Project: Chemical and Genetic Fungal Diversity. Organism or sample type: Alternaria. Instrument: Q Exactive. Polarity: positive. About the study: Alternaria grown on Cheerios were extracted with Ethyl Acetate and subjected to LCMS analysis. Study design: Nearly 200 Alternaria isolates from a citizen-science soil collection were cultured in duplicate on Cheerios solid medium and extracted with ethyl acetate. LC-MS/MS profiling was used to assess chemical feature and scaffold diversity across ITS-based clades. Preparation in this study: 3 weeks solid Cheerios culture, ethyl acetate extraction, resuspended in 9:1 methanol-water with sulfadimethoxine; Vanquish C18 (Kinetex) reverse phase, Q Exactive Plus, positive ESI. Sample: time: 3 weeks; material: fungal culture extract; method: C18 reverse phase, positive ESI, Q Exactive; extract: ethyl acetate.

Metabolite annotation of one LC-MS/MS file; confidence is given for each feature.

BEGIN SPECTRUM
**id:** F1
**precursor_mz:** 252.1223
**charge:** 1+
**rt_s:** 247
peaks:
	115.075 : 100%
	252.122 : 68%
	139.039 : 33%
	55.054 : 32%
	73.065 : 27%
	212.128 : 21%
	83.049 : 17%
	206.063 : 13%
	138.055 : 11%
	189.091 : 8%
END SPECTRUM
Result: The ion is C13H18NO4+. Estimated probability 0.99.
Peak formulas, by exact mass: 55.054: C4H7+; 73.065: C4H9O+; 83.049: C5H7O+; 115.075: C6H11O2+; 138.055: C7H8NO2+; 139.039: C7H7O3+; 189.091: C12H13O2+; 252.122: precursor

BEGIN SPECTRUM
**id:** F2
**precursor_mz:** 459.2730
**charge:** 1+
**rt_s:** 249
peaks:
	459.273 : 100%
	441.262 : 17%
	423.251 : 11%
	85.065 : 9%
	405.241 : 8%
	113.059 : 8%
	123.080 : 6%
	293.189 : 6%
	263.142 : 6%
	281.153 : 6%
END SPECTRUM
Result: The ion is C27H39O6+. Estimated probability 1.00.
Peak formulas, by exact mass: 85.065: C5H9O+; 113.059: C6H9O2+; 123.080: C8H11O+; 281.153: C19H21O2+; 293.189: C21H25O+; 405.241: C27H33O3+; 423.251: C27H35O4+; 441.262: C27H37O5+; 459.273: precursor

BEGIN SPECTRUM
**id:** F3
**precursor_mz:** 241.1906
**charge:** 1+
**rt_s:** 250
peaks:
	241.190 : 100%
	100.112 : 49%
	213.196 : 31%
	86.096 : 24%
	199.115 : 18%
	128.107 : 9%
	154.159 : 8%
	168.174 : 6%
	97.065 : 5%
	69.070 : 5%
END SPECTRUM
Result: C13H25N2O2+; most likely C13H24N2O2 as [M+H]+. No structure assigned. Estimated probability 0.99.
Structure candidates for C13H24N2O2 [M+H]+, most likely first: 3,6-di(butan-2-yl)-1-methylpiperazine-2,5-dione, CCC(C)C1NC(=O)C(C(C)CC)N(C)C1=O 0.11; none of these 0.89
Peak formulas, by exact mass: 69.070: C5H9+; 86.096: C5H12N+; 97.065: C6H9O+; 100.112: C6H14N+; 128.107: C7H14NO+; 154.159: C10H20N+; 168.174: C11H22N+; 213.196: C12H25N2O+; 241.190: precursor

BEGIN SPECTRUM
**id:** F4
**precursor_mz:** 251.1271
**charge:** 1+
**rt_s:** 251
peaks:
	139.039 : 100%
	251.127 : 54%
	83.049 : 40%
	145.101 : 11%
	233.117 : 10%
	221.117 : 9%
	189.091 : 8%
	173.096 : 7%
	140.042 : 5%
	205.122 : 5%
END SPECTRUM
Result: The ion is C14H19O4+. Likely class: Pyrans. Estimated probability 1.00.
Peak formulas, by exact mass: 83.049: C5H7O+; 139.039: C7H7O3+; 145.101: C11H13+; 173.096: C12H13O+; 189.091: C12H13O2+; 205.122: C13H17O2+; 221.117: C13H17O3+; 233.117: C14H17O3+; 251.127: precursor

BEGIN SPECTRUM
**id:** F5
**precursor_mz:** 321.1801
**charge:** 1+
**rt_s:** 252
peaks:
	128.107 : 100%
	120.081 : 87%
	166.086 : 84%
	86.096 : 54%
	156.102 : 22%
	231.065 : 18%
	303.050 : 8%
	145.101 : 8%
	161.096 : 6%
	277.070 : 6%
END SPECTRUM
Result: C17H25N2O4+; most likely C17H24N2O4 as [M+H]+. No structure assigned. Likely class: Carboxylic acids and derivatives. Estimated probability 0.98.
Structure candidates for C17H24N2O4 [M+H]+, most likely first: CC(=O)NC(CC(C)C)C(=O)NC(Cc1ccccc1)C(=O)O 0.20; CCC(C)C(NC(C)=O)C(=O)NC(Cc1ccccc1)C(=O)O (in silico) 0.16; none of these 0.64
Peak formulas, by exact mass: 86.096: C5H12N+; 120.081: C8H10N+; 128.107: C7H14NO+; 145.101: C11H13+; 156.102: C8H14NO2+; 161.096: C11H13O+; 166.086: C9H12NO2+
